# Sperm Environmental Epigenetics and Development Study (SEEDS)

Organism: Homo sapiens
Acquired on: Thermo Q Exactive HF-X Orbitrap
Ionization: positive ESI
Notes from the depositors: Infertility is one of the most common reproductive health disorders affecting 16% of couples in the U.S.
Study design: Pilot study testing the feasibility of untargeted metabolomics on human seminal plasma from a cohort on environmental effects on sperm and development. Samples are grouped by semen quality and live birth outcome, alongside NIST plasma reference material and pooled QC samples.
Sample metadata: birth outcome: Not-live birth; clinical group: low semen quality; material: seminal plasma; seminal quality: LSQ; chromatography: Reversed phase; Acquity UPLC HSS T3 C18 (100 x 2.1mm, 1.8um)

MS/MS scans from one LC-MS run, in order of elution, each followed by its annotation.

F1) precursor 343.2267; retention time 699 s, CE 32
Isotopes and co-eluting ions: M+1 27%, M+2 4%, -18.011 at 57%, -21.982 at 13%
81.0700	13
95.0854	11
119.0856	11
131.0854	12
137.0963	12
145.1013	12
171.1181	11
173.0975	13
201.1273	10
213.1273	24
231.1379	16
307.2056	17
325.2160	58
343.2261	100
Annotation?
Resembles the [M+H]+ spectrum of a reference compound (CCCCC=CC=CC1=C(C=CCCCCC(=O)O)CCC1=O, m/z 317.2111); the precursor differs by +C2H2. Formula C22H30O3, [M+H]+. The scaffold is a hypothesis.
Annotated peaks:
  81.0700: C6H9+
  95.0854: C7H11+
  119.0856: C9H11+
  131.0854: C10H11+
  145.1013: C11H13+
  201.1273: C14H17O+
  213.1273: C15H17O+
  307.2056: C22H27O+ (2 H2O lost)
  325.2160: C22H29O2+ (H2O lost)
  343.2261: precursor

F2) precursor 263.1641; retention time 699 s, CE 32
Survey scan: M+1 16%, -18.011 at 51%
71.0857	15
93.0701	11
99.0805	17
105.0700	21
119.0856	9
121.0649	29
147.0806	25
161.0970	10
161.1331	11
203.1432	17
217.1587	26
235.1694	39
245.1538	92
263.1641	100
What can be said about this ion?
The ion is C16H23O3+. (p = 1.00).
Annotated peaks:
  71.0857: C5H11+
  93.0701: C7H9+
  99.0805: C6H11O+
  105.0700: C8H9+
  119.0856: C9H11+
  121.0649: C8H9O+
  147.0806: C10H11O+
  161.0970: C11H13O+
  161.1331: C12H17+
  203.1432: C14H19O+ (C2H4O2 lost)
  217.1587: C15H21O+ (CH2O2 lost)
  235.1694: C15H23O2+ (CO lost)
  245.1538: C16H21O2+ (H2O lost)
  263.1641: precursor

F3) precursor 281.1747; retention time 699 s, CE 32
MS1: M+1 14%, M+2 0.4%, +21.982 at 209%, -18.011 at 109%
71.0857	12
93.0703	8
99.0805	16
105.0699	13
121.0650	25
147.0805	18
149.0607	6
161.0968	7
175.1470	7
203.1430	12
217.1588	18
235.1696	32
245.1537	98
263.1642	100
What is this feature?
Ion C16H25O4+, likely [M+H]+ of C16H24O4; structure open. (p = 0.96).
Annotated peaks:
  71.0857: C5H11+
  93.0703: C7H9+
  99.0805: C6H11O+
  105.0699: C8H9+
  121.0650: C8H9O+
  147.0805: C10H11O+
  149.0607: C9H9O2+
  161.0968: C11H13O+
  203.1430: C14H19O+ (C2H6O3 lost)
  217.1588: C15H21O+ (CH2O2 + H2O lost)
  235.1696: C15H23O2+ (CH2O2 lost)
  245.1537: C16H21O2+ (2 H2O lost)
  263.1642: C16H23O3+ (H2O lost)

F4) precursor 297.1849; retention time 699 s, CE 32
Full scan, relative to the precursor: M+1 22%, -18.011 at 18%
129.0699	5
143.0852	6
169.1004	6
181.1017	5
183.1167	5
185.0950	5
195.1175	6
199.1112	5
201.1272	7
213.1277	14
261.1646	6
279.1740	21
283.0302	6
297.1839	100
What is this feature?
The ion is C20H25O2+. (p = 1.00).
Annotated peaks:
  129.0699: C10H9+
  143.0852: C11H11+
  169.1004: C13H13+
  181.1017: C14H13+
  183.1167: C14H15+
  195.1175: C15H15+
  199.1112: C14H15O+ (C6H10O lost)
  201.1272: C14H17O+ (C6H8O lost)
  213.1277: C15H17O+ (C5H8O lost)
  261.1646: C20H21+ (2 H2O lost)
  279.1740: C20H23O+ (H2O lost)
  297.1839: precursor

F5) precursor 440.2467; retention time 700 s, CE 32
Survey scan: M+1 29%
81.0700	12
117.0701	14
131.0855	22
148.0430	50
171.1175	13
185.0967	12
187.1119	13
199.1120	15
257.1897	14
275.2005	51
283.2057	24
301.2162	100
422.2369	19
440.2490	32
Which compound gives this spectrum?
The ion is C23H38NO5S+. (p = 0.99).
Annotated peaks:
  81.0700: C6H9+
  117.0701: C9H9+
  131.0855: C10H11+
  148.0430: C5H10NO2S+
  171.1175: C13H15+
  185.0967: C13H13O+
  187.1119: C13H15O+
  199.1120: C14H15O+
  257.1897: C18H25O+
  275.2005: C18H27O2+
  283.2057: C20H27O+
  301.2162: C20H29O2+
  422.2369: C23H36NO4S+ (H2O lost)
  440.2490: precursor

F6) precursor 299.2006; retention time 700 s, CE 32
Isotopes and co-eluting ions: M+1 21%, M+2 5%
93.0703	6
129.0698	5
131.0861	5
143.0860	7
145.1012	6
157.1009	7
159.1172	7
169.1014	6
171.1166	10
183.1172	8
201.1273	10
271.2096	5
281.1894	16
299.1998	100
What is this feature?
The ion is C20H27O2+. (p = 1.00).
Annotated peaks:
  93.0703: C7H9+
  129.0698: C10H9+
  131.0861: C10H11+
  143.0860: C11H11+
  145.1012: C11H13+
  157.1009: C12H13+
  159.1172: C12H15+
  169.1014: C13H13+
  171.1166: C13H15+
  183.1172: C14H15+
  201.1273: C14H17O+ (C6H10O lost)
  281.1894: C20H25O+ (H2O lost)
  299.1998: precursor

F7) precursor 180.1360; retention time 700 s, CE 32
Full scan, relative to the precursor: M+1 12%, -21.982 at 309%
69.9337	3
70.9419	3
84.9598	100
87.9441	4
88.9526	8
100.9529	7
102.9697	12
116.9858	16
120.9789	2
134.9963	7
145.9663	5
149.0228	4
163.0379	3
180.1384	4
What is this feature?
No annotation.

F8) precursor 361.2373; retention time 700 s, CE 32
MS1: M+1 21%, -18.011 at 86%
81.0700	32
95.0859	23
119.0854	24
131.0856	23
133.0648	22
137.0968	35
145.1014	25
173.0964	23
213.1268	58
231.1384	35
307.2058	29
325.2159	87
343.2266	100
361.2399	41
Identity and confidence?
The ion is C22H33O4+. (p = 1.00).
Annotated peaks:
  81.0700: C6H9+
  95.0859: C7H11+
  119.0854: C9H11+
  131.0856: C10H11+
  133.0648: C9H9O+
  137.0968: C9H13O+
  145.1014: C11H13+
  173.0964: C12H13O+
  213.1268: C15H17O+
  231.1384: C15H19O2+
  307.2058: C22H27O+ (3 H2O lost)
  325.2159: C22H29O2+ (2 H2O lost)
  343.2266: C22H31O3+ (H2O lost)
  361.2399: precursor

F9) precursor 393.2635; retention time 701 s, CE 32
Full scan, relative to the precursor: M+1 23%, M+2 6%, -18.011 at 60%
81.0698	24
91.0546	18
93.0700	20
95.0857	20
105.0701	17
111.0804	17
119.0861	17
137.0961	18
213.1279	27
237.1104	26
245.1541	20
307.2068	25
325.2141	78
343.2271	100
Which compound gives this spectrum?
The ion is C23H37O5+. (p = 0.99).
Annotated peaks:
  81.0698: C6H9+
  91.0546: C7H7+
  93.0700: C7H9+
  95.0857: C7H11+
  105.0701: C8H9+
  111.0804: C7H11O+
  119.0861: C9H11+
  137.0961: C9H13O+
  213.1279: C15H17O+
  245.1541: C16H21O2+
  307.2068: C22H27O+ (CH10O4 lost)
  343.2271: C22H31O3+ (CH6O2 lost)

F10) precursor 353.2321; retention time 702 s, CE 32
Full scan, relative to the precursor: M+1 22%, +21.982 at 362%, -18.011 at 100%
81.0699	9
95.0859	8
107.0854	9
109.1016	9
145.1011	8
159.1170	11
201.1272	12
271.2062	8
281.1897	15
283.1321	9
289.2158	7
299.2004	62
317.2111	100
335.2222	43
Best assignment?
The ion is C20H33O5+. (p = 1.00).
Annotated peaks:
  81.0699: C6H9+
  95.0859: C7H11+
  107.0854: C8H11+
  109.1016: C8H13+
  145.1011: C11H13+
  159.1170: C12H15+
  271.2062: C19H27O+ (CH6O4 lost)
  281.1897: C20H25O+ (H8O4 lost)
  289.2158: C19H29O2+ (CH2O2 + H2O lost)
  299.2004: C20H27O2+ (3 H2O lost)
  317.2111: C20H29O3+ (2 H2O lost)
  335.2222: C20H31O4+ (H2O lost)

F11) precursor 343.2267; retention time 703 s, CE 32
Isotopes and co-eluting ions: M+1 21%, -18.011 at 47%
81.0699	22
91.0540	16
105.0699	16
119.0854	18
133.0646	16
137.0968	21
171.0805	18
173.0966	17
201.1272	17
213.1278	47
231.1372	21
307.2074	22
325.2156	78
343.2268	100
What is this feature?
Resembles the [M+H]+ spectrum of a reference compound (CCCCC=CC=CC1=C(C=CCCCCC(=O)O)CCC1=O, m/z 317.2111); the precursor differs by +C2H2. That gives C22H30O3 ([M+H]+). Treat the relationship as a lead only. May be an in-source fragment of F8.
Annotated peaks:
  81.0699: C6H9+
  91.0540: C7H7+
  105.0699: C8H9+
  119.0854: C9H11+
  133.0646: C9H9O+
  171.0805: C12H11O+
  173.0966: C12H13O+
  201.1272: C14H17O+
  213.1278: C15H17O+
  325.2156: C22H29O2+ (H2O lost)
  343.2268: precursor

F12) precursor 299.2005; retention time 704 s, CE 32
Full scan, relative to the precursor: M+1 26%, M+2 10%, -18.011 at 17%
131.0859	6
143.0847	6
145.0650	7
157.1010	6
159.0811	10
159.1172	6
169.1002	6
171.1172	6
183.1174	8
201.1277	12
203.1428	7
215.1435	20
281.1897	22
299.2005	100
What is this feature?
The ion is C20H27O2+. Possibly formed in the source. (p = 1.00).
Annotated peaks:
  131.0859: C10H11+
  143.0847: C11H11+
  145.0650: C10H9O+
  157.1010: C12H13+
  159.0811: C11H11O+
  159.1172: C12H15+
  171.1172: C13H15+
  183.1174: C14H15+
  201.1277: C14H17O+ (C6H10O lost)
  203.1428: C14H19O+ (C6H8O lost)
  215.1435: C15H19O+ (C5H8O lost)
  281.1897: C20H25O+ (H2O lost)
  299.2005: precursor

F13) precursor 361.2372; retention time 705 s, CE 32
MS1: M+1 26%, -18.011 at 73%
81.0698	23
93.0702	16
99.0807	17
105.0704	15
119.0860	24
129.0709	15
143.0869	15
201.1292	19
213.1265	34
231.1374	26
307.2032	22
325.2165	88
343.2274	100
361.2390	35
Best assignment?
The ion is C22H33O4+. (p = 1.00).
Annotated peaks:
  81.0698: C6H9+
  93.0702: C7H9+
  99.0807: C6H11O+
  105.0704: C8H9+
  119.0860: C9H11+
  129.0709: C10H9+
  231.1374: C15H19O2+
  325.2165: C22H29O2+ (2 H2O lost)
  343.2274: C22H31O3+ (H2O lost)
  361.2390: precursor

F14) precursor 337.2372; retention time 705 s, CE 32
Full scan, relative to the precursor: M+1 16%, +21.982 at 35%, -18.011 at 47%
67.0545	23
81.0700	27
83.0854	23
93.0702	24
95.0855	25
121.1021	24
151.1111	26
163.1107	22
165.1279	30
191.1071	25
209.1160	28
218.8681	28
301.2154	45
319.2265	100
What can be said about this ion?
No confident match or formula.

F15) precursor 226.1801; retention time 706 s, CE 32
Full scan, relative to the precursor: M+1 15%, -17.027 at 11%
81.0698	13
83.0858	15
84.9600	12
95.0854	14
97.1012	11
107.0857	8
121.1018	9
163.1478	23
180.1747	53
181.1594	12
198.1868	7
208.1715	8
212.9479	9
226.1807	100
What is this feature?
The ion is C13H24NO2+. (p = 1.00).
Annotated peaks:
  81.0698: C6H9+
  83.0858: C6H11+
  95.0854: C7H11+
  97.1012: C7H13+
  107.0857: C8H11+
  121.1018: C9H13+
  163.1478: C12H19+ (CH5NO2 lost)
  180.1747: C12H22N+ (CH2O2 lost)
  181.1594: C12H21O+ (CH3NO lost)
  226.1807: precursor

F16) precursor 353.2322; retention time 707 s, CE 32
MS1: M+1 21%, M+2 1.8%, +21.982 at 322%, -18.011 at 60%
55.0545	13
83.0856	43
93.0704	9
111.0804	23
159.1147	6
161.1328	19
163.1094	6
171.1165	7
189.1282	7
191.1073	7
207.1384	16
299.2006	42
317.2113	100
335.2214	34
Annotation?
The ion is C20H33O5+. (p = 0.99).
Annotated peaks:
  55.0545: C4H7+
  83.0856: C6H11+
  93.0704: C7H9+
  111.0804: C7H11O+
  161.1328: C12H17+
  171.1165: C13H15+
  189.1282: C13H17O+
  191.1073: C12H15O2+
  207.1384: C13H19O2+
  299.2006: C20H27O2+ (3 H2O lost)
  317.2113: C20H29O3+ (2 H2O lost)
  335.2214: C20H31O4+ (H2O lost)

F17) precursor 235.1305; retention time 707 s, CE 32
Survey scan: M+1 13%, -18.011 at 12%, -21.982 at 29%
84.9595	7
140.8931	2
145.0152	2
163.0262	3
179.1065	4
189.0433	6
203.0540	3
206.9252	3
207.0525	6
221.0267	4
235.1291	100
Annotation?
No annotation.

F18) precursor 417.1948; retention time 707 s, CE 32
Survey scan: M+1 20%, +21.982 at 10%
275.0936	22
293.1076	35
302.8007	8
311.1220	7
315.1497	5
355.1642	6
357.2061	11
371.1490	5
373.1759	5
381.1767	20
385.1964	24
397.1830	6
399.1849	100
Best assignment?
Unknown.

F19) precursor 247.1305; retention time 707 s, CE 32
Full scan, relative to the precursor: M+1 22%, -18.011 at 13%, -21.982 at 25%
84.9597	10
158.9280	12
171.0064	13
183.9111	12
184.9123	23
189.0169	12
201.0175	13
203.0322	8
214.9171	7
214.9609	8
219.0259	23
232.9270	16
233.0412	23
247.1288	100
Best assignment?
No confident match or formula.

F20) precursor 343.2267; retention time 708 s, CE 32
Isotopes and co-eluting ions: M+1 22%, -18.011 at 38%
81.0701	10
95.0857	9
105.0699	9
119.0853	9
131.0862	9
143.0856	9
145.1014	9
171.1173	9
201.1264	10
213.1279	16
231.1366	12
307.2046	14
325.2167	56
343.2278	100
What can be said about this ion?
The ion is C22H31O3+. (p = 1.00).
Annotated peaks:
  81.0701: C6H9+
  95.0857: C7H11+
  105.0699: C8H9+
  119.0853: C9H11+
  131.0862: C10H11+
  143.0856: C11H11+
  145.1014: C11H13+
  171.1173: C13H15+
  213.1279: C15H17O+
  325.2167: C22H29O2+ (H2O lost)
  343.2278: precursor
